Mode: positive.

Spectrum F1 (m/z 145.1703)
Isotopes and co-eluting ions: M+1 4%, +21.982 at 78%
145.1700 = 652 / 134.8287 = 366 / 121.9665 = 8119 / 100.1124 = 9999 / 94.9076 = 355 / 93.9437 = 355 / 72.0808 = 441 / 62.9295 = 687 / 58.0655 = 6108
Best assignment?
Likely formula C8H20N2 ([M+H]+, ion C8H21N2+). Likely class: Organonitrogen compounds. RT 8.1 min. Energy setting: 30.
Structure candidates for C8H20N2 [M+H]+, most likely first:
  1-N,1-N,3-N,3-N-tetramethylbutane-1,3-diamine, CC(CCN(C)C)N(C)C: 12%
  1-N,3-N-diethylbutane-1,3-diamine, CCNCCC(C)NCC: 3%
  none of these: 85%
Peak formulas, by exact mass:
  58.0655 = C3H8N+ loss of C5H13N
  72.0808 = C4H10N+ loss of C4H11N
  100.1124 = C6H14N+ loss of C2H7N
  145.1700 = C8H21N2+ precursor

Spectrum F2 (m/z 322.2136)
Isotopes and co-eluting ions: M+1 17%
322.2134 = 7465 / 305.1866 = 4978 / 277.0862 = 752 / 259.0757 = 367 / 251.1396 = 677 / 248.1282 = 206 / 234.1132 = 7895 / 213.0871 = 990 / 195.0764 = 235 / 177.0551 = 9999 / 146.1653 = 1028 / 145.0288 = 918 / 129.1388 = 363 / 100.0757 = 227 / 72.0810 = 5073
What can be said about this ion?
Likely formula C17H27N3O3 ([M+H]+, ion C17H28N3O3+). RT 8.1 min. Energy setting: 30.
Structure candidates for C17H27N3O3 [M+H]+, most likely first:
  COc1cc(C=CC(=O)NCCCNCCCCN)ccc1O (in silico): 18%
  COc1cc(C=CC(=O)NCCCCNCCCN)ccc1O: 16%
  none of these: 66%
Peak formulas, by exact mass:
  72.0810 = C4H10N+
  145.0288 = C9H5O2+
  146.1653 = C7H20N3+
  177.0551 = C10H9O3+
  234.1132 = C13H16NO3+ loss of C4H12N2
  251.1396 = C13H19N2O3+ loss of C4H9N
  305.1866 = C17H25N2O3+ loss of NH3
  322.2134 = C17H28N3O3+ precursor

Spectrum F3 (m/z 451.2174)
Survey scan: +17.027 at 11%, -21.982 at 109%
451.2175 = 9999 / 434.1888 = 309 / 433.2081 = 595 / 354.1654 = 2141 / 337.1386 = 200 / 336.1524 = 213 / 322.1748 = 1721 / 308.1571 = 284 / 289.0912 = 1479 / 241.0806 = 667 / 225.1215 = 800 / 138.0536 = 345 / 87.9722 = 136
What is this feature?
Likely formula C19H32N4O7 ([M+Na]+, ion C19H32N4NaO7+). RT 8.1 min. Energy setting: 30.
Structure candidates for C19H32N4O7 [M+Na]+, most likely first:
  CC(C)CC(NC(=O)C(C)NC(=O)CCC(N)C(=O)O)C(=O)N1CCCC1C(=O)O (in silico): 8%
  CCC(C)C(NC(=O)C(C)NC(=O)CCC(N)C(=O)O)C(=O)N1CCCC1C(=O)O (in silico): 6%
  none of these: 86%
Peak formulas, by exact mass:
  138.0536 = C5H9NNaO2+
  225.1215 = C9H18N2NaO3+
  241.0806 = C8H14N2NaO5+
  289.0912 = C11H14N4NaO4+
  322.1748 = C14H25N3NaO4+
  337.1386 = C14H22N2NaO6+
  354.1654 = C14H25N3NaO6+ loss of C5H7NO
  433.2081 = C19H30N4NaO6+ loss of H2O
  451.2175 = C19H32N4NaO7+ precursor

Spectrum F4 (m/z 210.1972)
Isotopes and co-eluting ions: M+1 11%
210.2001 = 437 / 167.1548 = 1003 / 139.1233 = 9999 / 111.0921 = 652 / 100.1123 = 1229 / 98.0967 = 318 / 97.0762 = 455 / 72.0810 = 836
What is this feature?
The ion is C12H24N3+. RT 8.1 min. Energy setting: 30.
Peak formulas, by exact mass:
  72.0810 = C4H10N+
  97.0762 = C5H9N2+
  100.1123 = C6H14N+
  111.0921 = C6H11N2+ loss of C6H13N
  139.1233 = C8H15N2+ loss of C4H9N
  167.1548 = C10H19N2+ loss of C2H5N

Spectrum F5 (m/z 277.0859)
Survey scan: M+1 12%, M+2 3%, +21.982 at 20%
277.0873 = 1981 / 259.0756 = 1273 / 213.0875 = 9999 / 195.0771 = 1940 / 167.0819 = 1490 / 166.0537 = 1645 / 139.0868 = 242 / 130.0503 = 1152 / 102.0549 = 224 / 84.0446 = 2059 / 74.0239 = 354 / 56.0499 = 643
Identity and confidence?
The ion is C10H17N2O5S+. Likely class: Carboxylic acids and derivatives. RT 8.1 min. Energy setting: 30.
Peak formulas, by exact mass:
  56.0499 = C3H6N+
  84.0446 = C4H6NO+
  130.0503 = C5H8NO3+
  166.0537 = C5H12NO3S+
  167.0819 = C8H11N2O2+
  195.0771 = C9H11N2O3+ loss of CH6O2S
  213.0875 = C9H13N2O4+ loss of CH4OS
  259.0756 = C10H15N2O4S+ loss of H2O
  277.0873 = C10H17N2O5S+ precursor

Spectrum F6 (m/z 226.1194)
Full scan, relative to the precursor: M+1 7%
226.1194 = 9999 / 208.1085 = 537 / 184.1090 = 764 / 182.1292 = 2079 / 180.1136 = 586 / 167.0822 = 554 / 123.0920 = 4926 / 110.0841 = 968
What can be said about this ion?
Likely formula C10H15N3O3 ([M+H]+, ion C10H16N3O3+). Likely class: Carboxylic acids and derivatives. RT 8.1 min. Energy setting: 30.
Structure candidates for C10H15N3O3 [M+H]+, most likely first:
  CC(=O)NC(Cc1cnc(C)n1C)C(=O)O (in silico): 14%
  CC(=O)NC(Cc1c(C)ncn1C)C(=O)O (in silico): 3%
  none of these: 83%
Peak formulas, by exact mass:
  123.0920 = C7H11N2+
  167.0822 = C8H11N2O2+ loss of C2H5NO
  180.1136 = C9H14N3O+ loss of CH2O2
  182.1292 = C9H16N3O+ loss of CO2
  184.1090 = C8H14N3O2+ loss of C2H2O
  208.1085 = C10H14N3O2+ loss of H2O
  226.1194 = C10H16N3O3+ precursor

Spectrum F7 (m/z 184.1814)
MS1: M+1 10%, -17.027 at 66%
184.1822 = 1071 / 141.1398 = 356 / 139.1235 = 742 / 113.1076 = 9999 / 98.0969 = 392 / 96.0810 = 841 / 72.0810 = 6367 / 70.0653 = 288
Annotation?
The ion is C10H22N3+. RT 8.1 min. Energy setting: 30.
Peak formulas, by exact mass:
  72.0810 = C4H10N+
  96.0810 = C6H10N+ loss of C4H12N2
  113.1076 = C6H13N2+ loss of C4H9N
  139.1235 = C8H15N2+ loss of C2H7N
  184.1822 = C10H22N3+ precursor

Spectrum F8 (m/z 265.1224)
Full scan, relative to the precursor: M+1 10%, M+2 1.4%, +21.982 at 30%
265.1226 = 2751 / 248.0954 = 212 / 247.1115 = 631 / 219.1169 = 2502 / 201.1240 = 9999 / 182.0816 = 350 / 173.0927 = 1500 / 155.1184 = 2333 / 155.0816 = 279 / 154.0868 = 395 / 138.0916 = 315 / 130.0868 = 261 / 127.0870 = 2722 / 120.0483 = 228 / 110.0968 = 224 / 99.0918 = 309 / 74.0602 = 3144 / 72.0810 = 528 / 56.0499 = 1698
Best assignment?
Likely formula C10H20N2O4S ([M+H]+, ion C10H21N2O4S+). Likely class: Carboxylic acids and derivatives. RT 8.1 min. Energy setting: 30.
Structure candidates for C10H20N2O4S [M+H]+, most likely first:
  CC(C)C(NC(=O)C(N)CCS(C)=O)C(=O)O (in silico): 19%
  none of these: 81%
Peak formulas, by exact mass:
  56.0499 = C3H6N+
  72.0810 = C4H10N+
  74.0602 = C3H8NO+
  127.0870 = C6H11N2O+
  155.1184 = C8H15N2O+
  173.0927 = C7H13N2O3+ loss of C3H8OS
  201.1240 = C9H17N2O3+ loss of CH4OS
  219.1169 = C9H19N2O2S+ loss of CH2O2
  247.1115 = C10H19N2O3S+ loss of H2O
  265.1226 = C10H21N2O4S+ precursor

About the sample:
Species: Homo sapiens
Mass spectrometer: Thermo Q Exactive Plus Orbitrap
This injection: material: jejunum lumen supernatant; method: HILIC, positive mode; time: time point 16; factor: Time point 16
Dataset: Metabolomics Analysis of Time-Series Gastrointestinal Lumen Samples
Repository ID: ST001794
